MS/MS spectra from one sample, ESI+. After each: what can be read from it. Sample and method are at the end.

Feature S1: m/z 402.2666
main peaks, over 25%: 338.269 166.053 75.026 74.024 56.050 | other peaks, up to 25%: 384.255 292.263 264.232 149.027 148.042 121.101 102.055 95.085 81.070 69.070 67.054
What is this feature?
Ion C21H40NO4S+, likely [M+H]+ of C21H39NO4S; structure open. Likely class: Carboxylic acids and derivatives. Confidence 0.97. Elutes at 6.3 min.
Peak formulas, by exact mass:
- m/z 56.050 C3H6N+
- m/z 74.024 C2H4NO2+
- m/z 75.026 C3H7S+
- m/z 102.055 C4H8NO2+
- m/z 149.027 C5H9O3S+
- m/z 166.053 C5H12NO3S+
- m/z 292.263 C19H34NO+
- m/z 338.269 C20H36NO3+ loss of CH4OS

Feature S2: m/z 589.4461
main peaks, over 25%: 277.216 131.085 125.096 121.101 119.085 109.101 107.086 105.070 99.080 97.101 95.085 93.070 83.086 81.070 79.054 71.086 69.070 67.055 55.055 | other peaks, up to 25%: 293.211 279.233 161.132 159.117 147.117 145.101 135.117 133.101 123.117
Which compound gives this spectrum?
The ion is C36H61O6+. Confidence 0.95. Elutes at 6.3 min.
Peak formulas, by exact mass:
- m/z 55.055 C4H7+
- m/z 67.055 C5H7+
- m/z 69.070 C5H9+
- m/z 71.086 C5H11+
- m/z 79.054 C6H7+
- m/z 81.070 C6H9+
- m/z 83.086 C6H11+
- m/z 93.070 C7H9+
- m/z 95.085 C7H11+
- m/z 97.101 C7H13+
- m/z 99.080 C6H11O+
- m/z 105.070 C8H9+
- m/z 107.086 C8H11+
- m/z 109.101 C8H13+
- m/z 119.085 C9H11+
- m/z 123.117 C9H15+
- m/z 125.096 C8H13O+
- m/z 131.085 C10H11+
- m/z 133.101 C10H13+
- m/z 135.117 C10H15+
- m/z 145.101 C11H13+
- m/z 147.117 C11H15+
- m/z 159.117 C12H15+
- m/z 161.132 C12H17+
- m/z 277.216 C18H29O2+
- m/z 279.233 C18H31O2+
- m/z 293.211 C18H29O3+

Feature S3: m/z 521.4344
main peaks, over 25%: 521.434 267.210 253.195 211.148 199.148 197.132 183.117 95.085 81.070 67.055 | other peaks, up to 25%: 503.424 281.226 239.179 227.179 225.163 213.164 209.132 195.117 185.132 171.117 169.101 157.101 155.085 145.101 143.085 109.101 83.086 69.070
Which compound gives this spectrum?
Best ion formula, uncertain: C36H57O2+. Another ion of the same compound would help confirm this. Confidence 0.75. Elutes at 6.4 min.
Peak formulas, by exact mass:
- m/z 67.055 C5H7+
- m/z 69.070 C5H9+
- m/z 81.070 C6H9+
- m/z 83.086 C6H11+
- m/z 95.085 C7H11+
- m/z 109.101 C8H13+
- m/z 143.085 C11H11+
- m/z 145.101 C11H13+
- m/z 155.085 C12H11+
- m/z 157.101 C12H13+
- m/z 169.101 C13H13+
- m/z 171.117 C13H15+
- m/z 183.117 C14H15+
- m/z 185.132 C14H17+
- m/z 195.117 C15H15+
- m/z 197.132 C15H17+
- m/z 199.148 C15H19+
- m/z 209.132 C16H17+
- m/z 211.148 C16H19+
- m/z 213.164 C16H21+
- m/z 225.163 C17H21+
- m/z 227.179 C17H23+
- m/z 239.179 C18H23+
- m/z 253.195 C19H25+
- m/z 267.210 C20H27+
- m/z 281.226 C21H29+
- m/z 503.424 C36H55O+ loss of H2O
- m/z 521.434 C36H57O2+ (precursor)

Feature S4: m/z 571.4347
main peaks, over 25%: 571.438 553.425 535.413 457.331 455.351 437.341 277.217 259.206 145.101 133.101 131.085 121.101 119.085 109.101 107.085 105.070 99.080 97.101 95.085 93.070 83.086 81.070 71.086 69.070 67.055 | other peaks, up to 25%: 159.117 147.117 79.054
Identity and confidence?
The ion is C36H59O5+. Confidence 0.95. Elutes at 6.3 min.
Peak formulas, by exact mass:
- m/z 67.055 C5H7+
- m/z 69.070 C5H9+
- m/z 71.086 C5H11+
- m/z 79.054 C6H7+
- m/z 81.070 C6H9+
- m/z 83.086 C6H11+
- m/z 93.070 C7H9+
- m/z 95.085 C7H11+
- m/z 97.101 C7H13+
- m/z 99.080 C6H11O+
- m/z 105.070 C8H9+
- m/z 107.085 C8H11+
- m/z 109.101 C8H13+
- m/z 119.085 C9H11+
- m/z 131.085 C10H11+
- m/z 133.101 C10H13+
- m/z 145.101 C11H13+
- m/z 147.117 C11H15+
- m/z 159.117 C12H15+
- m/z 259.206 C18H27O+
- m/z 277.217 C18H29O2+
- m/z 437.341 C30H45O2+
- m/z 455.351 C30H47O3+
- m/z 457.331 C29H45O4+
- m/z 535.413 C36H55O3+ loss of 2 H2O
- m/z 553.425 C36H57O4+ loss of H2O
- m/z 571.438 C36H59O5+ (precursor)

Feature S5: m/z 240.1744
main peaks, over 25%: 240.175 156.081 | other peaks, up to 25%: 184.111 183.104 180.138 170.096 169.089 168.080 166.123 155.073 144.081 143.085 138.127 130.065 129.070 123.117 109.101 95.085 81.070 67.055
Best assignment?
The ion is C17H22N+. Likely class: Indoles and derivatives. Confidence 0.99. Elutes at 5.8 min.
Peak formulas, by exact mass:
- m/z 67.055 C5H7+
- m/z 81.070 C6H9+
- m/z 129.070 C10H9+
- m/z 130.065 C9H8N+
- m/z 156.081 C11H10N+ loss of C6H12
- m/z 168.080 C12H10N+ loss of C5H12
- m/z 170.096 C12H12N+ loss of C5H10
- m/z 240.175 C17H22N+ (precursor)

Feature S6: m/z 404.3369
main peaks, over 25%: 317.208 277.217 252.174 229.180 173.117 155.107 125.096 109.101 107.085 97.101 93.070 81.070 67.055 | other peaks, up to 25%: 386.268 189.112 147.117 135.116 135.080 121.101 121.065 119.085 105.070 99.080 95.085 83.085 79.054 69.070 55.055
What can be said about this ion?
Ion C22H46NO5+, likely [M+NH4]+ of C22H42O5; structure open. Confidence 0.94. Elutes at 6.1 min.
Peak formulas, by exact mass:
- m/z 55.055 C4H7+
- m/z 67.055 C5H7+
- m/z 69.070 C5H9+
- m/z 79.054 C6H7+
- m/z 81.070 C6H9+
- m/z 83.085 C6H11+
- m/z 93.070 C7H9+
- m/z 95.085 C7H11+
- m/z 97.101 C7H13+
- m/z 99.080 C6H11O+
- m/z 105.070 C8H9+
- m/z 107.085 C8H11+
- m/z 109.101 C8H13+
- m/z 119.085 C9H11+
- m/z 121.065 C8H9O+
- m/z 125.096 C8H13O+
- m/z 135.080 C9H11O+
- m/z 135.116 C10H15+
- m/z 147.117 C11H15+
- m/z 155.107 C9H15O2+
- m/z 173.117 C9H17O3+
- m/z 189.112 C9H17O4+
- m/z 229.180 C13H25O3+

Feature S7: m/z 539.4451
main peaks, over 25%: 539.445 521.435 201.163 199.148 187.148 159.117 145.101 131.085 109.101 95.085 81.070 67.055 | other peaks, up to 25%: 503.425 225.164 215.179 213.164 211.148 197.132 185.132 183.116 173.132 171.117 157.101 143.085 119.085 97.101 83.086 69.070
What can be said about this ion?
Best ion formula, uncertain: C36H59O3+. Confidence 0.78. Elutes at 6.4 min.
Peak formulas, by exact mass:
- m/z 67.055 C5H7+
- m/z 69.070 C5H9+
- m/z 81.070 C6H9+
- m/z 83.086 C6H11+
- m/z 95.085 C7H11+
- m/z 97.101 C7H13+
- m/z 109.101 C8H13+
- m/z 119.085 C9H11+
- m/z 131.085 C10H11+
- m/z 143.085 C11H11+
- m/z 145.101 C11H13+
- m/z 157.101 C12H13+
- m/z 159.117 C12H15+
- m/z 171.117 C13H15+
- m/z 173.132 C13H17+
- m/z 183.116 C14H15+
- m/z 185.132 C14H17+
- m/z 187.148 C14H19+
- m/z 197.132 C15H17+
- m/z 199.148 C15H19+
- m/z 201.163 C15H21+
- m/z 211.148 C16H19+
- m/z 213.164 C16H21+
- m/z 215.179 C16H23+
- m/z 225.164 C17H21+
- m/z 503.425 C36H55O+ loss of 2 H2O
- m/z 521.435 C36H57O2+ loss of H2O
- m/z 539.445 C36H59O3+ (precursor)

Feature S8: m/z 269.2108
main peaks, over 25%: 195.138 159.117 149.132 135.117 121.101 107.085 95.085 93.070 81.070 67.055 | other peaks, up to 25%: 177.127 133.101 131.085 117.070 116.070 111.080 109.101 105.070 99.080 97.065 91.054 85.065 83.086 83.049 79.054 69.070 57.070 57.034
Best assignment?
Level 3: related to the [M+H-H2O]+ ion of Dodecanedioic acid, O=C(O)CCCCCCCCCCC(=O)O, with +C4H8 (+56.0626 Da). Ion formula C16H29O3+. The link is tentative. Elutes at 6.1 min.
Peak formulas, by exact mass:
- m/z 57.034 C3H5O+
- m/z 57.070 C4H9+
- m/z 67.055 C5H7+
- m/z 69.070 C5H9+
- m/z 79.054 C6H7+
- m/z 81.070 C6H9+
- m/z 83.049 C5H7O+
- m/z 83.086 C6H11+
- m/z 85.065 C5H9O+
- m/z 91.054 C7H7+
- m/z 93.070 C7H9+
- m/z 95.085 C7H11+
- m/z 97.065 C6H9O+
- m/z 99.080 C6H11O+
- m/z 105.070 C8H9+
- m/z 107.085 C8H11+
- m/z 109.101 C8H13+
- m/z 111.080 C7H11O+
- m/z 117.070 C9H9+
- m/z 131.085 C10H11+
- m/z 133.101 C10H13+
- m/z 135.117 C10H15+
- m/z 149.132 C11H17+

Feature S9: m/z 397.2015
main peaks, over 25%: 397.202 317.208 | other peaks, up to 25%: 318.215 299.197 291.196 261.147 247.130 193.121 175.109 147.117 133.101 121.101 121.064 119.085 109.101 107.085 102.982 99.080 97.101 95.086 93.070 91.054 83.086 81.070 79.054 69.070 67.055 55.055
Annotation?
Ion C19H34NaO5S+, likely [M+Na]+ of C19H34O5S; structure open. Confidence 0.95. Elutes at 6.0 min.
Peak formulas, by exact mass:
- m/z 67.055 C5H7+
- m/z 69.070 C5H9+
- m/z 81.070 C6H9+
- m/z 83.086 C6H11+
- m/z 93.070 C7H9+
- m/z 95.086 C7H11+
- m/z 102.982 CH4NaO2S+
- m/z 107.085 C8H11+
- m/z 109.101 C8H13+
- m/z 175.109 C10H16NaO+
- m/z 247.130 C13H20NaO3+
- m/z 317.208 C18H30NaO3+ loss of CH4O2S
- m/z 397.202 C19H34NaO5S+ (precursor)

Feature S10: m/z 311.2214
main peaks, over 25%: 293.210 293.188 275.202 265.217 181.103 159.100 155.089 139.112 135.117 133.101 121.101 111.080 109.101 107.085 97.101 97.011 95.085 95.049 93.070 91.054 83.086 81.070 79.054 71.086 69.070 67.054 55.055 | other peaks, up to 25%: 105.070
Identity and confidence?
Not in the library, but it fragments like FA 18:3;O offset by +15.9949 = +O. Formula C18H30O4, [M+H]+. The link is tentative. Elutes at 6.0 min.
Peak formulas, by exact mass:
- m/z 55.055 C4H7+
- m/z 67.054 C5H7+
- m/z 69.070 C5H9+
- m/z 71.086 C5H11+
- m/z 79.054 C6H7+
- m/z 81.070 C6H9+
- m/z 83.086 C6H11+
- m/z 91.054 C7H7+
- m/z 93.070 C7H9+
- m/z 95.049 C6H7O+
- m/z 95.085 C7H11+
- m/z 97.101 C7H13+
- m/z 105.070 C8H9+
- m/z 107.085 C8H11+
- m/z 109.101 C8H13+
- m/z 111.080 C7H11O+
- m/z 133.101 C10H13+
- m/z 135.117 C10H15+
- m/z 139.112 C9H15O+
- m/z 265.217 C17H29O2+ loss of CH2O2

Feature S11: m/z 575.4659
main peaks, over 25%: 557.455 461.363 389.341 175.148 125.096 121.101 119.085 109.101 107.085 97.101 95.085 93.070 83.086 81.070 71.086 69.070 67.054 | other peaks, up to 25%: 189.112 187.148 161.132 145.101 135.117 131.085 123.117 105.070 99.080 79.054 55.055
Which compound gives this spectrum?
Best ion formula, uncertain: C36H63O5+. Another ion of the same compound would help confirm this. Confidence 0.54. Elutes at 6.4 min.
Peak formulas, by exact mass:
- m/z 55.055 C4H7+
- m/z 67.054 C5H7+
- m/z 69.070 C5H9+
- m/z 71.086 C5H11+
- m/z 79.054 C6H7+
- m/z 81.070 C6H9+
- m/z 83.086 C6H11+
- m/z 93.070 C7H9+
- m/z 95.085 C7H11+
- m/z 97.101 C7H13+
- m/z 99.080 C6H11O+
- m/z 105.070 C8H9+
- m/z 107.085 C8H11+
- m/z 109.101 C8H13+
- m/z 119.085 C9H11+
- m/z 123.117 C9H15+
- m/z 125.096 C8H13O+
- m/z 131.085 C10H11+
- m/z 135.117 C10H15+
- m/z 145.101 C11H13+
- m/z 161.132 C12H17+
- m/z 175.148 C13H19+
- m/z 187.148 C14H19+
- m/z 189.112 C9H17O4+
- m/z 389.341 C26H45O2+
- m/z 461.363 C29H49O4+
- m/z 557.455 C36H61O4+ loss of H2O

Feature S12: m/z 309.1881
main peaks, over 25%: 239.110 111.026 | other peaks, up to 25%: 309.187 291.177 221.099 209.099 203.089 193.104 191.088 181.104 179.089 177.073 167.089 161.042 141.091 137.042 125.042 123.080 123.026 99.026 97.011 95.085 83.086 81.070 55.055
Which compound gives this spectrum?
Precursor ion composition C18H29O2S+; no structure assigned. Elutes at 6.3 min.
Peak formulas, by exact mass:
- m/z 55.055 C4H7+
- m/z 81.070 C6H9+
- m/z 83.086 C6H11+
- m/z 95.085 C7H11+
- m/z 97.011 C5H5S+
- m/z 111.026 C6H7S+
- m/z 123.080 C8H11O+
- m/z 125.042 C7H9S+
- m/z 137.042 C8H9S+
- m/z 177.073 C11H13S+
- m/z 179.089 C11H15S+
- m/z 193.104 C12H17S+
- m/z 221.099 C13H17OS+ loss of C5H12O
- m/z 239.110 C13H19O2S+ loss of C5H10
- m/z 291.177 C18H27OS+ loss of H2O
- m/z 309.187 C18H29O2S+ (precursor)

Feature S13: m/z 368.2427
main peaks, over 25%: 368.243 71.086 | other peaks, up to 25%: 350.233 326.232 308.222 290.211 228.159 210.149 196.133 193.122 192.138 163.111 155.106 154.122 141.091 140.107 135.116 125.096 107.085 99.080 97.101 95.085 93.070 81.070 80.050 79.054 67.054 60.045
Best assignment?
The ion is C20H34NO5+. Confidence 0.96. Elutes at 5.8 min.
Peak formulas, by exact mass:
- m/z 60.045 C2H6NO+
- m/z 67.054 C5H7+
- m/z 71.086 C5H11+
- m/z 79.054 C6H7+
- m/z 80.050 C5H6N+
- m/z 81.070 C6H9+
- m/z 93.070 C7H9+
- m/z 95.085 C7H11+
- m/z 97.101 C7H13+
- m/z 99.080 C6H11O+
- m/z 107.085 C8H11+
- m/z 125.096 C8H13O+
- m/z 135.116 C10H15+
- m/z 140.107 C8H14NO+
- m/z 141.091 C8H13O2+
- m/z 154.122 C9H16NO+
- m/z 155.106 C9H15O2+
- m/z 163.111 C11H15O+
- m/z 192.138 C12H18NO+
- m/z 193.122 C12H17O2+
- m/z 196.133 C11H18NO2+
- m/z 210.149 C12H20NO2+
- m/z 228.159 C12H22NO3+
- m/z 290.211 C18H28NO2+ loss of C2H6O3
- m/z 308.222 C18H30NO3+ loss of C2H4O2
- m/z 326.232 C18H32NO4+ loss of C2H2O
- m/z 350.233 C20H32NO4+ loss of H2O
- m/z 368.243 C20H34NO5+ (precursor)

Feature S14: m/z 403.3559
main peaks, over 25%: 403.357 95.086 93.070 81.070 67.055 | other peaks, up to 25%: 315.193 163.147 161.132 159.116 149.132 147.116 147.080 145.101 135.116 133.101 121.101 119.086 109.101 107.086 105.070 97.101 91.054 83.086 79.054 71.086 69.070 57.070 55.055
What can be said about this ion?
The ion is C27H47O2+. Confidence 1.00. Elutes at 6.4 min.
Peak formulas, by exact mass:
- m/z 55.055 C4H7+
- m/z 57.070 C4H9+
- m/z 67.055 C5H7+
- m/z 69.070 C5H9+
- m/z 71.086 C5H11+
- m/z 79.054 C6H7+
- m/z 81.070 C6H9+
- m/z 83.086 C6H11+
- m/z 91.054 C7H7+
- m/z 93.070 C7H9+
- m/z 95.086 C7H11+
- m/z 97.101 C7H13+
- m/z 105.070 C8H9+
- m/z 107.086 C8H11+
- m/z 109.101 C8H13+
- m/z 119.086 C9H11+
- m/z 133.101 C10H13+
- m/z 135.116 C10H15+
- m/z 145.101 C11H13+
- m/z 147.080 C10H11O+
- m/z 147.116 C11H15+
- m/z 149.132 C11H17+
- m/z 159.116 C12H15+
- m/z 161.132 C12H17+
- m/z 163.147 C12H19+
- m/z 403.357 C27H47O2+ (precursor)

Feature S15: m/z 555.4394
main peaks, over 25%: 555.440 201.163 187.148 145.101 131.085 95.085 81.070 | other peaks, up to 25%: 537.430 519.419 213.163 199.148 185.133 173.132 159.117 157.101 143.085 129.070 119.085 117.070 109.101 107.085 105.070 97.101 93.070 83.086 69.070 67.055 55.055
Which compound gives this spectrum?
The ion is C36H59O4+. Confidence 0.97. Elutes at 6.3 min.
Peak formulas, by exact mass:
- m/z 55.055 C4H7+
- m/z 67.055 C5H7+
- m/z 69.070 C5H9+
- m/z 81.070 C6H9+
- m/z 83.086 C6H11+
- m/z 93.070 C7H9+
- m/z 95.085 C7H11+
- m/z 97.101 C7H13+
- m/z 105.070 C8H9+
- m/z 107.085 C8H11+
- m/z 109.101 C8H13+
- m/z 117.070 C9H9+
- m/z 119.085 C9H11+
- m/z 129.070 C10H9+
- m/z 131.085 C10H11+
- m/z 143.085 C11H11+
- m/z 145.101 C11H13+
- m/z 157.101 C12H13+
- m/z 159.117 C12H15+
- m/z 173.132 C13H17+
- m/z 185.133 C14H17+
- m/z 187.148 C14H19+
- m/z 199.148 C15H19+
- m/z 201.163 C15H21+
- m/z 213.163 C16H21+
- m/z 519.419 C36H55O2+ loss of 2 H2O
- m/z 537.430 C36H57O3+ loss of H2O
- m/z 555.440 C36H59O4+ (precursor)

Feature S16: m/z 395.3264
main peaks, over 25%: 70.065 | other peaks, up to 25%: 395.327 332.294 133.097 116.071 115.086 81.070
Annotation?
Ion C23H43N2O3+, likely [M+H]+ of C23H42N2O3; structure open. Likely class: Carboxylic acids and derivatives. Confidence 0.96. Elutes at 5.9 min.
Peak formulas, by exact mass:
- m/z 70.065 C4H8N+
- m/z 115.086 C5H11N2O+
- m/z 116.071 C5H10NO2+
- m/z 133.097 C5H13N2O2+
- m/z 332.294 C22H38NO+ loss of CH5NO2
- m/z 395.327 C23H43N2O3+ (precursor)

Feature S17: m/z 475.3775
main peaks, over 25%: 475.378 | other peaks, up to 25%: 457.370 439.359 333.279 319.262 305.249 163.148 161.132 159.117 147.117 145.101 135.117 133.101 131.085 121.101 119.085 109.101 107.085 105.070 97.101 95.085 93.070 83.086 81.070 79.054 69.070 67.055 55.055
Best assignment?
The ion is C30H51O4+. Confidence 0.99. Elutes at 6.4 min.
Peak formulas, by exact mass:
- m/z 55.055 C4H7+
- m/z 67.055 C5H7+
- m/z 69.070 C5H9+
- m/z 79.054 C6H7+
- m/z 81.070 C6H9+
- m/z 83.086 C6H11+
- m/z 93.070 C7H9+
- m/z 95.085 C7H11+
- m/z 97.101 C7H13+
- m/z 105.070 C8H9+
- m/z 107.085 C8H11+
- m/z 109.101 C8H13+
- m/z 119.085 C9H11+
- m/z 131.085 C10H11+
- m/z 133.101 C10H13+
- m/z 135.117 C10H15+
- m/z 145.101 C11H13+
- m/z 147.117 C11H15+
- m/z 159.117 C12H15+
- m/z 161.132 C12H17+
- m/z 163.148 C12H19+
- m/z 319.262 C21H35O2+
- m/z 333.279 C22H37O2+
- m/z 475.378 C30H51O4+ (precursor)

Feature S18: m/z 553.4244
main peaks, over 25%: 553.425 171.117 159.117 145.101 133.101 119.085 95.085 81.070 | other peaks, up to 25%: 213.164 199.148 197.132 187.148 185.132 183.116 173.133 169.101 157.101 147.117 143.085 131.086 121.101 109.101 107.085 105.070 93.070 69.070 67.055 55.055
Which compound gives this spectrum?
Best ion formula, uncertain: C36H57O4+. Confidence 0.52. Elutes at 6.0 min.
Peak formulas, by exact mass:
- m/z 55.055 C4H7+
- m/z 67.055 C5H7+
- m/z 69.070 C5H9+
- m/z 81.070 C6H9+
- m/z 93.070 C7H9+
- m/z 95.085 C7H11+
- m/z 105.070 C8H9+
- m/z 107.085 C8H11+
- m/z 109.101 C8H13+
- m/z 119.085 C9H11+
- m/z 131.086 C10H11+
- m/z 133.101 C10H13+
- m/z 143.085 C11H11+
- m/z 145.101 C11H13+
- m/z 147.117 C11H15+
- m/z 157.101 C12H13+
- m/z 159.117 C12H15+
- m/z 169.101 C13H13+
- m/z 171.117 C13H15+
- m/z 173.133 C13H17+
- m/z 183.116 C14H15+
- m/z 185.132 C14H17+
- m/z 187.148 C14H19+
- m/z 197.132 C15H17+
- m/z 199.148 C15H19+
- m/z 213.164 C16H21+
- m/z 553.425 C36H57O4+ (precursor)

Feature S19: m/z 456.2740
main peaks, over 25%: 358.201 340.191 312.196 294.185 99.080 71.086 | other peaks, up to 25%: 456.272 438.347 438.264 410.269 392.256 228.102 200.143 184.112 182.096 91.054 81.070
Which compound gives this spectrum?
The ion is C27H38NO5+. Confidence 0.98. Elutes at 6.4 min.
Peak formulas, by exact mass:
- m/z 71.086 C5H11+
- m/z 99.080 C6H11O+
- m/z 182.096 C13H12N+
- m/z 184.112 C13H14N+
- m/z 228.102 C14H14NO2+
- m/z 294.185 C20H24NO+
- m/z 312.196 C20H26NO2+
- m/z 340.191 C21H26NO3+
- m/z 358.201 C21H28NO4+ loss of C6H10O
- m/z 410.269 C26H36NO3+ loss of CH2O2
- m/z 438.264 C27H36NO4+ loss of H2O
- m/z 456.272 C27H38NO5+ (precursor)

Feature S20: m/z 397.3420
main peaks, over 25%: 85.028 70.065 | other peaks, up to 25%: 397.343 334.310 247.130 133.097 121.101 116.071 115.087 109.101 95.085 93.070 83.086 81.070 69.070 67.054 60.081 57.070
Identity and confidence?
Ion C23H45N2O3+, likely [M+H]+ of C23H44N2O3; structure open. Likely class: Carboxylic acids and derivatives. Confidence 0.85. Elutes at 6.3 min.
Peak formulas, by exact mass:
- m/z 60.081 C3H10N+
- m/z 70.065 C4H8N+
- m/z 85.028 C4H5O2+
- m/z 115.087 C5H11N2O+
- m/z 116.071 C5H10NO2+
- m/z 133.097 C5H13N2O2+
- m/z 397.343 C23H45N2O3+ (precursor)

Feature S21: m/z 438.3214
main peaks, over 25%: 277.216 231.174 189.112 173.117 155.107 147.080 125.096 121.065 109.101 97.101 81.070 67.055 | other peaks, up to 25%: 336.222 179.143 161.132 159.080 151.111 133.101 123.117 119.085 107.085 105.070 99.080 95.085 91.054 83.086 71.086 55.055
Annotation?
Best ion formula, uncertain: C25H44NO5+. Confidence 0.55. Elutes at 6.2 min.
Peak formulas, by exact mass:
- m/z 55.055 C4H7+
- m/z 67.055 C5H7+
- m/z 71.086 C5H11+
- m/z 81.070 C6H9+
- m/z 83.086 C6H11+
- m/z 91.054 C7H7+
- m/z 95.085 C7H11+
- m/z 97.101 C7H13+
- m/z 99.080 C6H11O+
- m/z 105.070 C8H9+
- m/z 107.085 C8H11+
- m/z 109.101 C8H13+
- m/z 119.085 C9H11+
- m/z 121.065 C8H9O+
- m/z 123.117 C9H15+
- m/z 125.096 C8H13O+
- m/z 133.101 C10H13+
- m/z 147.080 C10H11O+
- m/z 151.111 C10H15O+
- m/z 155.107 C9H15O2+
- m/z 159.080 C11H11O+
- m/z 161.132 C12H17+
- m/z 173.117 C9H17O3+
- m/z 179.143 C12H19O+
- m/z 189.112 C9H17O4+
- m/z 231.174 C16H23O+
- m/z 277.216 C18H29O2+

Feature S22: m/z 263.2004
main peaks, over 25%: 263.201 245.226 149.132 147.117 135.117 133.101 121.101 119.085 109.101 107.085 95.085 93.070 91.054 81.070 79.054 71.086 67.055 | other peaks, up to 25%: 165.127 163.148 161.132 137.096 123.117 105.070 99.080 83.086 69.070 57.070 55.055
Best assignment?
Level 3: related to FA 18:4, with -CH2 (-14.0157 Da). Likely C17H26O2, observed as [M+H]+. Reads as one CH2 fewer (demethylated form or lower homolog). Elutes at 6.2 min.
Peak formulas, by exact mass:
- m/z 55.055 C4H7+
- m/z 57.070 C4H9+
- m/z 67.055 C5H7+
- m/z 69.070 C5H9+
- m/z 71.086 C5H11+
- m/z 79.054 C6H7+
- m/z 81.070 C6H9+
- m/z 83.086 C6H11+
- m/z 91.054 C7H7+
- m/z 93.070 C7H9+
- m/z 95.085 C7H11+
- m/z 99.080 C6H11O+
- m/z 105.070 C8H9+
- m/z 107.085 C8H11+
- m/z 109.101 C8H13+
- m/z 119.085 C9H11+
- m/z 123.117 C9H15+
- m/z 133.101 C10H13+
- m/z 135.117 C10H15+
- m/z 137.096 C9H13O+
- m/z 147.117 C11H15+
- m/z 149.132 C11H17+
- m/z 161.132 C12H17+
- m/z 163.148 C12H19+
- m/z 165.127 C11H17O+ loss of C6H10O
- m/z 263.201 C17H27O2+ (precursor)

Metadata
Source given for the study: environmental samples
Acquired on: Q Exactive
Preparation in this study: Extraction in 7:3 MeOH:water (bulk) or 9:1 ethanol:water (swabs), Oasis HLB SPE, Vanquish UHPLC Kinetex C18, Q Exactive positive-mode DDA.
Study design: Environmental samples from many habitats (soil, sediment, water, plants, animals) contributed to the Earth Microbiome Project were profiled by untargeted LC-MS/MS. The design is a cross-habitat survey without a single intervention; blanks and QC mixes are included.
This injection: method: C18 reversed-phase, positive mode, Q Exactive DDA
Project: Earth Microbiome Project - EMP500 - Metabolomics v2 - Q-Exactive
